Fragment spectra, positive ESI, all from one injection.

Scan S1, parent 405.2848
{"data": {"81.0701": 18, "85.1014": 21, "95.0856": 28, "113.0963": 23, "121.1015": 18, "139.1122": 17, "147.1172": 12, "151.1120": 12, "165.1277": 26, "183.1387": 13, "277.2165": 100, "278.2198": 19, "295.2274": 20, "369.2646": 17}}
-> C21H41O7+; most likely C21H40O7 as [M+H]+. No structure assigned. Likely class: Fatty Acyls. Observed at 249 s.
Peak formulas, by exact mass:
- 81.0701 C6H9+
- 85.1014 C6H13+
- 95.0856 C7H11+
- 113.0963 C7H13O+
- 121.1015 C9H13+
- 139.1122 C9H15O+
- 147.1172 C11H15+
- 151.1120 C10H15O+
- 165.1277 C11H17O+
- 183.1387 C11H19O2+
- 277.2165 C18H29O2+
- 295.2274 C18H31O3+
- 369.2646 C21H37O5+

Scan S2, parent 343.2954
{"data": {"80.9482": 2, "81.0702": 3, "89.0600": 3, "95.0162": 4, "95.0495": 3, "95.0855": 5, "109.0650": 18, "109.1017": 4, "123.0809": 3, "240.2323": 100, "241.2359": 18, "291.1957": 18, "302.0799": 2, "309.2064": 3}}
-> [M]+ of C19H39N2O3. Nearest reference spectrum Lauramidopropyl betaine, CCCCCCCCCCCC(=O)NCCC[N+](C)(C)CC(=O)O; the fit is partial, so an isomer is as likely. Chain, branch and double-bond positions are not determined. Compound class: Organic acids and derivatives / Carboxylic acids and derivatives. Observed at 253 s.
Peak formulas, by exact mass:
- 95.0855 C7H11+
- 109.1017 C8H13+
- 240.2323 C15H30NO+

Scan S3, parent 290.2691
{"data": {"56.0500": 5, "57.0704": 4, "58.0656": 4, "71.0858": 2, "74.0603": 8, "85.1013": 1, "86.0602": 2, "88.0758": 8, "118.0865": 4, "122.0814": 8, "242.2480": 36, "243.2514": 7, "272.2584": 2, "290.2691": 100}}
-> Composition C16H36NO3+; not identified further. Likely class: Organonitrogen compounds. Observed at 254 s.
Peak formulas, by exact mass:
- 56.0500 C3H6N+
- 57.0704 C4H9+
- 58.0656 C3H8N+
- 71.0858 C5H11+
- 74.0603 C3H8NO+
- 86.0602 C4H8NO+
- 88.0758 C4H10NO+
- 118.0865 C5H12NO2+
- 122.0814 C4H12NO3+
- 242.2480 C15H32NO+
- 272.2584 C16H34NO2+
- 290.2691 precursor

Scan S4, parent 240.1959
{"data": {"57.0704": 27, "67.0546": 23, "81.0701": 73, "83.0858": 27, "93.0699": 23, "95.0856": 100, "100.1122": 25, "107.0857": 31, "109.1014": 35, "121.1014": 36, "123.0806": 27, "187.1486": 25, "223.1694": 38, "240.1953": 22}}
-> Composition C14H26NO2+; not identified further. Observed at 255 s.
Peak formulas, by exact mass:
- 57.0704 C4H9+
- 67.0546 C5H7+
- 81.0701 C6H9+
- 83.0858 C6H11+
- 93.0699 C7H9+
- 95.0856 C7H11+
- 107.0857 C8H11+
- 109.1014 C8H13+
- 121.1014 C9H13+
- 123.0806 C8H11O+
- 187.1486 C14H19+
- 223.1694 C14H23O2+
- 240.1953 precursor

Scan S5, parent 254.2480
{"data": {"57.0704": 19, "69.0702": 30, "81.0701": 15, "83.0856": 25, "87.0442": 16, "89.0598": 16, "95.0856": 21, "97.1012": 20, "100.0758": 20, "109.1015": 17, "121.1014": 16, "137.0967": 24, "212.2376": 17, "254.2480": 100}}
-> Composition C16H32NO+; not identified further. Observed at 255 s.
Peak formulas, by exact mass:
- 57.0704 C4H9+
- 69.0702 C5H9+
- 81.0701 C6H9+
- 83.0856 C6H11+
- 95.0856 C7H11+
- 97.1012 C7H13+
- 100.0758 C5H10NO+
- 109.1015 C8H13+
- 121.1014 C9H13+
- 137.0967 C9H13O+
- 212.2376 C14H30N+
- 254.2480 precursor

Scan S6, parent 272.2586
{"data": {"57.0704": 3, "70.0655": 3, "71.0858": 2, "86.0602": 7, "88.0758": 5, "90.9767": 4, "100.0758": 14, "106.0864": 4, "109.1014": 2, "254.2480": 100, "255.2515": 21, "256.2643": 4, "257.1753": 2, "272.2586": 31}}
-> C16H34NO2+; most likely C16H33NO2 as [M+H]+. No structure assigned. Observed at 256 s.
Candidates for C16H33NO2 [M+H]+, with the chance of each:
- CCCCCCCCCCCCN1CCOC(O)C1 (in silico): 0.11
- not listed: 0.89
Peak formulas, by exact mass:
- 86.0602 C4H8NO+
- 88.0758 C4H10NO+
- 100.0758 C5H10NO+
- 106.0864 C4H12NO2+
- 254.2480 C16H32NO+
- 272.2586 precursor

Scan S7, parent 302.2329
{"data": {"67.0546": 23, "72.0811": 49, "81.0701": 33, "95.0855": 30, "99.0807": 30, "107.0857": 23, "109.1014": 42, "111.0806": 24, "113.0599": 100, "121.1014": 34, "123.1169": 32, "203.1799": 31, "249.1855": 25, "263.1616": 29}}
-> Composition C16H32NO4+; not identified further. Observed at 256 s.
Peak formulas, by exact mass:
- 67.0546 C5H7+
- 81.0701 C6H9+
- 95.0855 C7H11+
- 99.0807 C6H11O+
- 107.0857 C8H11+
- 109.1014 C8H13+
- 111.0806 C7H11O+
- 113.0599 C6H9O2+
- 121.1014 C9H13+
- 123.1169 C9H15+
- 203.1799 C15H23+
- 249.1855 C16H25O2+

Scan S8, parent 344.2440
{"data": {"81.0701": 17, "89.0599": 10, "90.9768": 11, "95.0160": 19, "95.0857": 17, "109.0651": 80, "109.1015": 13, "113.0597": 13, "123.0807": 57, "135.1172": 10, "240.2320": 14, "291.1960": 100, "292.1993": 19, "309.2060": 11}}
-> C18H34NO5+; most likely C18H30O5 as [M+NH4]+. No structure assigned. Observed at 256 s.
Peak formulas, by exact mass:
- 81.0701 C6H9+
- 95.0857 C7H11+
- 109.0651 C7H9O+
- 109.1015 C8H13+
- 113.0597 C6H9O2+
- 123.0807 C8H11O+
- 135.1172 C10H15+
- 240.2320 C15H30NO+
- 291.1960 C18H27O3+
- 309.2060 C18H29O4+

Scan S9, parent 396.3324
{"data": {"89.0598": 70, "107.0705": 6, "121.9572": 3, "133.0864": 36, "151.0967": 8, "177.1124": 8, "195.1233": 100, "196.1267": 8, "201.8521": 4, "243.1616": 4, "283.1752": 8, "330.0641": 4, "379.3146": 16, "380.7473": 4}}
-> C20H46NO6+; most likely C20H42O6 as [M+NH4]+. No structure assigned. Observed at 258 s.
Candidates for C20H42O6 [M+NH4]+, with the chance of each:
- OCCCCCCCCCCCCOCCOCCOCCOCCO: 0.11
- CCCCCCCCCCCC(O)OCCOCCOCCOCCO (in silico): 0.03
- not listed: 0.86
Peak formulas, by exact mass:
- 89.0598 C4H9O2+
- 107.0705 C4H11O3+
- 133.0864 C6H13O3+
- 151.0967 C6H15O4+
- 177.1124 C8H17O4+
- 195.1233 C8H19O5+

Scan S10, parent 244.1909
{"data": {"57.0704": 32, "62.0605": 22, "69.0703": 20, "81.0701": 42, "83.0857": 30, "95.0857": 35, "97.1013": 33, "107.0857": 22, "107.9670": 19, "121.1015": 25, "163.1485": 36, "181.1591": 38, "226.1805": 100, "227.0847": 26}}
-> Composition C13H26NO3+; not identified further. Observed at 259 s.
Peak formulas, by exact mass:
- 57.0704 C4H9+
- 62.0605 C2H8NO+
- 69.0703 C5H9+
- 81.0701 C6H9+
- 83.0857 C6H11+
- 95.0857 C7H11+
- 97.1013 C7H13+
- 107.0857 C8H11+
- 121.1015 C9H13+
- 163.1485 C12H19+
- 181.1591 C12H21O+
- 226.1805 C13H24NO2+

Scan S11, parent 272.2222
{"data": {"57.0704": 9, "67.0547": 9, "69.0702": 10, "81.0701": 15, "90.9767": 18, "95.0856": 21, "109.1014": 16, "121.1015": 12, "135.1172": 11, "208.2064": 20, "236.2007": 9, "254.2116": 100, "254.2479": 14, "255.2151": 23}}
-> C15H30NO3+; most likely C15H29NO3 as [M+H]+. No structure assigned. Observed at 260 s.
Peak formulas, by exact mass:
- 57.0704 C4H9+
- 67.0547 C5H7+
- 69.0702 C5H9+
- 81.0701 C6H9+
- 95.0856 C7H11+
- 109.1014 C8H13+
- 121.1015 C9H13+
- 135.1172 C10H15+
- 208.2064 C14H26N+
- 236.2007 C15H26NO+
- 254.2116 C15H28NO2+

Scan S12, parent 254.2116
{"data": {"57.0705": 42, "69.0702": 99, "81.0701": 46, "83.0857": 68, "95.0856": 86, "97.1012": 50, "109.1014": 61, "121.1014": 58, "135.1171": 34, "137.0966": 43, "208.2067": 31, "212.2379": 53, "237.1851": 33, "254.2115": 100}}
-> Composition C15H28NO2+; not identified further. Co-elutes with S11, which gives this ion as a fragment: possibly formed in the source. Observed at 260 s.
Peak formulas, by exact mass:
- 57.0705 C4H9+
- 69.0702 C5H9+
- 81.0701 C6H9+
- 83.0857 C6H11+
- 95.0856 C7H11+
- 97.1012 C7H13+
- 109.1014 C8H13+
- 121.1014 C9H13+
- 135.1171 C10H15+
- 137.0966 C9H13O+
- 208.2067 C14H26N+
- 237.1851 C15H25O2+
- 254.2115 precursor

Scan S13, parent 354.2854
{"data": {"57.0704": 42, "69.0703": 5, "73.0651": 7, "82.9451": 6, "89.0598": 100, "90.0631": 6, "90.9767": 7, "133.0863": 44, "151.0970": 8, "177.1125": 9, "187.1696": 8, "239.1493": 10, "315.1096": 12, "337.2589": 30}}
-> C17H40NO6+; most likely C17H36O6 as [M+NH4]+. No structure assigned. Likely class: Organooxygen compounds. Observed at 261 s.
Candidates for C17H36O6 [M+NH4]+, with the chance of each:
- 2-[2-[2-[2-(2-heptoxyethoxy)ethoxy]ethoxy]ethoxy]ethanol, CCCCCCCOCCOCCOCCOCCOCCO: 0.17
- CCC(C)CCCOCCOCCOCCOCCOCCO: 0.06
- CC(C)CCCCOCCOCCOCCOCCOCCO: 0.05
- not listed: 0.72
Peak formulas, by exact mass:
- 57.0704 C4H9+
- 69.0703 C5H9+
- 73.0651 C4H9O+
- 89.0598 C4H9O2+
- 133.0863 C6H13O3+
- 151.0970 C6H15O4+
- 177.1125 C8H17O4+
- 187.1696 C11H23O2+
- 239.1493 C10H23O6+
- 337.2589 C17H37O6+

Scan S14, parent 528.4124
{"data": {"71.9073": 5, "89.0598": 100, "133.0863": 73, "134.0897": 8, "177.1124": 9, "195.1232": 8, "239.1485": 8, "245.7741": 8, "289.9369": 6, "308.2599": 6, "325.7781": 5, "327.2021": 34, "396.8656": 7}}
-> C26H58NO9+; most likely C26H54O9 as [M+NH4]+. No structure assigned. Observed at 262 s.
Candidates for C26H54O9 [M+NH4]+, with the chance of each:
- CCCCCCCCCCC(O)COCCOCCOCCOCCOCCOCCOCCO: 0.15
- OCCCCCCCCCCCCOCCOCCOCCOCCOCCOCCOCCO (in silico): 0.05
- CCCCCCCCCCCC(O)OCCOCCOCCOCCOCCOCCOCCO (in silico): 0.03
- not listed: 0.77
Peak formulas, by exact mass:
- 89.0598 C4H9O2+
- 133.0863 C6H13O3+
- 177.1124 C8H17O4+
- 195.1232 C8H19O5+
- 239.1485 C10H23O6+
- 327.2021 C14H31O8+

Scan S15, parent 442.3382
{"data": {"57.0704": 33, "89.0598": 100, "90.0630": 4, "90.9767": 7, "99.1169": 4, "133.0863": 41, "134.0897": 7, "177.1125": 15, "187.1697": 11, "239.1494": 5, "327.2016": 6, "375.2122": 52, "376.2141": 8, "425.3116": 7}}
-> C21H48NO8+; most likely C21H44O8 as [M+NH4]+. No structure assigned. Likely class: Organooxygen compounds. Observed at 264 s.
Candidates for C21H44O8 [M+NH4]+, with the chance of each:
- CCCCCCCOCCOCCOCCOCCOCCOCCOCCO: 0.48
- CCC(C)CCCOCCOCCOCCOCCOCCOCCOCCO: 0.06
- not listed: 0.46
Peak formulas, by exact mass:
- 57.0704 C4H9+
- 89.0598 C4H9O2+
- 99.1169 C7H15+
- 133.0863 C6H13O3+
- 177.1125 C8H17O4+
- 187.1697 C11H23O2+
- 239.1494 C10H23O6+
- 327.2016 C14H31O8+
- 425.3116 C21H45O8+

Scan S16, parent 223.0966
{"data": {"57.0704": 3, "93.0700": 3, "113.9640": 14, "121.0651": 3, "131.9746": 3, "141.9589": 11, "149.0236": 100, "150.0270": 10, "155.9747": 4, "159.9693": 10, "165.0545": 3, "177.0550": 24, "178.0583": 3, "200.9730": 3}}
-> Best structure, with high confidence: Diethyl phthalate, CCOC(=O)c1ccccc1C(=O)OCC (C12H14O4, [M+H]+). Likely class: Benzene and substituted derivatives. Observed at 265 s.
Candidates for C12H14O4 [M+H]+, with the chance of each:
- Diethyl phthalate, CCOC(=O)c1ccccc1C(=O)OCC: 0.93
- not listed: 0.07
Peak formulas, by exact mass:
- 149.0236 C8H5O3+
- 177.0550 C10H9O3+

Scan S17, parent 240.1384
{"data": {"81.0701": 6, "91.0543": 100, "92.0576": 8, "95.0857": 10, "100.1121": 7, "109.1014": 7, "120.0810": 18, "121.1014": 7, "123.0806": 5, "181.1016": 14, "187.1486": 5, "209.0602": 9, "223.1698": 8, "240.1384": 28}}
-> C16H18NO+; most likely C16H17NO as [M+H]+. No structure assigned. Observed at 267 s.
Candidates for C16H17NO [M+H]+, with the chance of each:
- N,N-dibenzylacetamide, CC(=O)N(Cc1ccccc1)Cc1ccccc1: 0.46
- not listed: 0.54
Peak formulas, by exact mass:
- 81.0701 C6H9+
- 91.0543 C7H7+
- 95.0857 C7H11+
- 109.1014 C8H13+
- 120.0810 C8H10N+
- 121.1014 C9H13+
- 123.0806 C8H11O+
- 181.1016 C14H13+
- 240.1384 precursor

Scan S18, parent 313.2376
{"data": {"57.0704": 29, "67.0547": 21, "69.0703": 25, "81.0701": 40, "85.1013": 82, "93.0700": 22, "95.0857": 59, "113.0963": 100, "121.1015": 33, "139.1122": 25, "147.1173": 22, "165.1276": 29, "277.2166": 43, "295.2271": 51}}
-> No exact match. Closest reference: FA 18:1;O2 ([M+H-H2O]+ 297.2424), shifted by +15.9949 (+O). Ion formula C18H33O4+. Most simply an extra oxygen (hydroxylated or oxidized form), position undetermined. The link is tentative. Observed at 269 s.
Peak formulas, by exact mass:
- 57.0704 C4H9+
- 67.0547 C5H7+
- 69.0703 C5H9+
- 81.0701 C6H9+
- 85.1013 C6H13+
- 93.0700 C7H9+
- 95.0857 C7H11+
- 113.0963 C7H13O+
- 121.1015 C9H13+
- 139.1122 C9H15O+
- 147.1173 C11H15+
- 165.1276 C11H17O+
- 277.2166 C18H29O2+
- 295.2271 C18H31O3+

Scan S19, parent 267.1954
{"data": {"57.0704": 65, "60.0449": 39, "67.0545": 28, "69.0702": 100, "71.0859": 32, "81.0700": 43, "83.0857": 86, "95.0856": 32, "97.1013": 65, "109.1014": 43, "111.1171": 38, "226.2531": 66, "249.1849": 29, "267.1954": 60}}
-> Composition C16H27O3+; not identified further. Observed at 272 s.
Peak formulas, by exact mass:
- 57.0704 C4H9+
- 67.0545 C5H7+
- 69.0702 C5H9+
- 71.0859 C5H11+
- 81.0700 C6H9+
- 83.0857 C6H11+
- 95.0856 C7H11+
- 97.1013 C7H13+
- 109.1014 C8H13+
- 111.1171 C8H15+
- 249.1849 C16H25O2+
- 267.1954 precursor

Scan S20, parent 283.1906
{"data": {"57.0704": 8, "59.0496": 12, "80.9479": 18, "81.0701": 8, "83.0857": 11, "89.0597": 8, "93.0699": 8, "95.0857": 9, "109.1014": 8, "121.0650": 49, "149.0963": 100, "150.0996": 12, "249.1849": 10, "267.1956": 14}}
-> C16H27O4+; most likely C16H26O4 as [M+H]+. No structure assigned. Observed at 272 s.
Peak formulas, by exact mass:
- 57.0704 C4H9+
- 59.0496 C3H7O+
- 81.0701 C6H9+
- 83.0857 C6H11+
- 93.0699 C7H9+
- 95.0857 C7H11+
- 109.1014 C8H13+
- 121.0650 C8H9O+
- 149.0963 C10H13O+

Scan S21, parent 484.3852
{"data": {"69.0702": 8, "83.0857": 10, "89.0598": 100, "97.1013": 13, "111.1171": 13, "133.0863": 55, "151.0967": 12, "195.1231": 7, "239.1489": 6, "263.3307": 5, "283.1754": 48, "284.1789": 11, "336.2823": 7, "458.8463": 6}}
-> C24H54NO8+; most likely C24H50O8 as [M+NH4]+. No structure assigned. Observed at 273 s.
Candidates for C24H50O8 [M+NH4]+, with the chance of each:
- OCCCCCCCCCCCCOCCOCCOCCOCCOCCOCCO: 0.26
- CCCCCCCCCCC(O)COCCOCCOCCOCCOCCOCCO: 0.06
- not listed: 0.68
Peak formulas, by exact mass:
- 69.0702 C5H9+
- 83.0857 C6H11+
- 89.0598 C4H9O2+
- 97.1013 C7H13+
- 111.1171 C8H15+
- 133.0863 C6H13O3+
- 151.0967 C6H15O4+
- 195.1231 C8H19O5+
- 239.1489 C10H23O6+
- 283.1754 C12H27O7+

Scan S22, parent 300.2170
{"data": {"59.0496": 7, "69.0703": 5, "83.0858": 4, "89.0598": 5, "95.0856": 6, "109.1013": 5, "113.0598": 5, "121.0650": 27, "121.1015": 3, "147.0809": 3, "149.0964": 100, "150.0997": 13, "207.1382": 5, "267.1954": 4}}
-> C16H30NO4+; most likely C16H26O4 as [M+NH4]+. No structure assigned. Observed at 273 s.
Peak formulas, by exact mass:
- 59.0496 C3H7O+
- 69.0703 C5H9+
- 95.0856 C7H11+
- 109.1013 C8H13+
- 113.0598 C6H9O2+
- 121.0650 C8H9O+
- 149.0964 C10H13O+
- 207.1382 C13H19O2+

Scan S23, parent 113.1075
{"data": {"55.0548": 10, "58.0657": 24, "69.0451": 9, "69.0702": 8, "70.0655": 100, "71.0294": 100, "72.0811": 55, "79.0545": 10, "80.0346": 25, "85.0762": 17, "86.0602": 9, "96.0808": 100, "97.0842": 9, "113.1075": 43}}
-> Composition C6H13N2+; not identified further. Observed at 274 s.
Peak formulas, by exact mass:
- 55.0548 C4H7+
- 58.0657 C3H8N+
- 69.0451 C3H5N2+
- 69.0702 C5H9+
- 70.0655 C4H8N+
- 72.0811 C4H10N+
- 85.0762 C4H9N2+
- 96.0808 C6H10N+
- 113.1075 precursor

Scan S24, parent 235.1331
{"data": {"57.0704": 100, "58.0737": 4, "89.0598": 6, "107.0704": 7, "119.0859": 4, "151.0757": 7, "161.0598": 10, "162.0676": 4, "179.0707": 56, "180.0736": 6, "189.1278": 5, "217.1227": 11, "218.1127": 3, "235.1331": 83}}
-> Composition C14H19O3+; not identified further. Observed at 276 s.
Peak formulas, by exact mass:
- 57.0704 C4H9+
- 107.0704 C4H11O3+
- 151.0757 C9H11O2+
- 161.0598 C10H9O2+
- 179.0707 C10H11O3+
- 189.1278 C13H17O+
- 217.1227 C14H17O2+
- 235.1331 precursor

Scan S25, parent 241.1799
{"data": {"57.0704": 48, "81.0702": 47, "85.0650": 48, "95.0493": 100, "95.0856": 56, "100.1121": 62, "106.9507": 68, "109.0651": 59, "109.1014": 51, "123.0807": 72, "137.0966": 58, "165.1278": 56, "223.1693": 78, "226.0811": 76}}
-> Composition C14H25O3+; not identified further. Observed at 276 s.
Peak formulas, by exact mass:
- 57.0704 C4H9+
- 81.0702 C6H9+
- 85.0650 C5H9O+
- 95.0493 C6H7O+
- 95.0856 C7H11+
- 109.0651 C7H9O+
- 109.1014 C8H13+
- 123.0807 C8H11O+
- 137.0966 C9H13O+
- 165.1278 C11H17O+
- 223.1693 C14H23O2+

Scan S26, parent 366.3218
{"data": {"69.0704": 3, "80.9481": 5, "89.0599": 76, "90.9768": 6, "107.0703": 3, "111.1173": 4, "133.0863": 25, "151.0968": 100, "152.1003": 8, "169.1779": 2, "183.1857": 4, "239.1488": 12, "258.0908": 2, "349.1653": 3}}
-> Composition C19H44NO5+; not identified further. This ion alone may not settle the call. Observed at 276 s.
Peak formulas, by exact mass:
- 151.0968 C6H15O4+

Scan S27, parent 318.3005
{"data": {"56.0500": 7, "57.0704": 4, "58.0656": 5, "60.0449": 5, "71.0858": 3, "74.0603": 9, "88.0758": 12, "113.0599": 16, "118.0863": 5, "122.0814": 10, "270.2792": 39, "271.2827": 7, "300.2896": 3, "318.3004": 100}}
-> Composition C18H40NO3+; not identified further. Likely class: Organonitrogen compounds. Observed at 279 s.
Peak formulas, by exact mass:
- 56.0500 C3H6N+
- 57.0704 C4H9+
- 58.0656 C3H8N+
- 60.0449 C2H6NO+
- 71.0858 C5H11+
- 74.0603 C3H8NO+
- 88.0758 C4H10NO+
- 113.0599 C6H9O2+
- 118.0863 C5H12NO2+
- 122.0814 C4H12NO3+
- 270.2792 C17H36NO+
- 300.2896 C18H38NO2+
- 318.3004 precursor

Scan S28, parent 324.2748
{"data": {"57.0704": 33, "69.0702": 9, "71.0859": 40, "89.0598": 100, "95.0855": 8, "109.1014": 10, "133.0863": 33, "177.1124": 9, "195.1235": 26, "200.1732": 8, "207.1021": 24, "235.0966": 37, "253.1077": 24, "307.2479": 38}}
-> C16H38NO5+; most likely C16H34O5 as [M+NH4]+. No structure assigned. Likely class: Organooxygen compounds. Observed at 282 s.
Candidates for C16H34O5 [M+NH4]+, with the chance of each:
- CCCCCCCCOCCOCCOCCOCCO: 0.42
- 2-[2-[2-[2-(3-methylheptoxy)ethoxy]ethoxy]ethoxy]ethanol, CCCCC(C)CCOCCOCCOCCOCCO: 0.03
- not listed: 0.55
Peak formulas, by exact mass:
- 57.0704 C4H9+
- 69.0702 C5H9+
- 71.0859 C5H11+
- 89.0598 C4H9O2+
- 95.0855 C7H11+
- 109.1014 C8H13+
- 133.0863 C6H13O3+
- 177.1124 C8H17O4+
- 195.1235 C8H19O5+
- 307.2479 C16H35O5+

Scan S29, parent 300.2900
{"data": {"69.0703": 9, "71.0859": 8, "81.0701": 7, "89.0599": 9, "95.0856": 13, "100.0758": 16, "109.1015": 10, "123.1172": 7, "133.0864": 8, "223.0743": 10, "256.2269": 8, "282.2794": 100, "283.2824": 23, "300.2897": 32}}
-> Composition C18H38NO2+; not identified further. Observed at 284 s.
Peak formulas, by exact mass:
- 69.0703 C5H9+
- 71.0859 C5H11+
- 81.0701 C6H9+
- 95.0856 C7H11+
- 100.0758 C5H10NO+
- 109.1015 C8H13+
- 123.1172 C9H15+
- 256.2269 C15H30NO2+
- 282.2794 C18H36NO+
- 300.2897 precursor

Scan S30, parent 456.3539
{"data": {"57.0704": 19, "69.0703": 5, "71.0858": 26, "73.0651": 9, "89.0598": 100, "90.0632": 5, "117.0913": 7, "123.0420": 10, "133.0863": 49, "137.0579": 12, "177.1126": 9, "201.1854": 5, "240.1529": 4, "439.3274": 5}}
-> C22H50NO8+; most likely C22H46O8 as [M+NH4]+. No structure assigned. Likely class: Organooxygen compounds. Observed at 284 s.
Candidates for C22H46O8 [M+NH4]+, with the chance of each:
- CCCCCCCCOCCOCCOCCOCCOCCOCCOCCO: 0.47
- CCCCC(CC)COCCOCCOCCOCCOCCOCCOCCO: 0.09
- not listed: 0.44
Peak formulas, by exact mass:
- 57.0704 C4H9+
- 69.0703 C5H9+
- 71.0858 C5H11+
- 73.0651 C4H9O+
- 89.0598 C4H9O2+
- 117.0913 C6H13O2+
- 133.0863 C6H13O3+
- 177.1126 C8H17O4+
- 201.1854 C12H25O2+
- 439.3274 C22H47O8+

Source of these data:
Mass spectrometer: Q Exactive
Run type: blank
Project: IBD Stool Samples Metabolomics
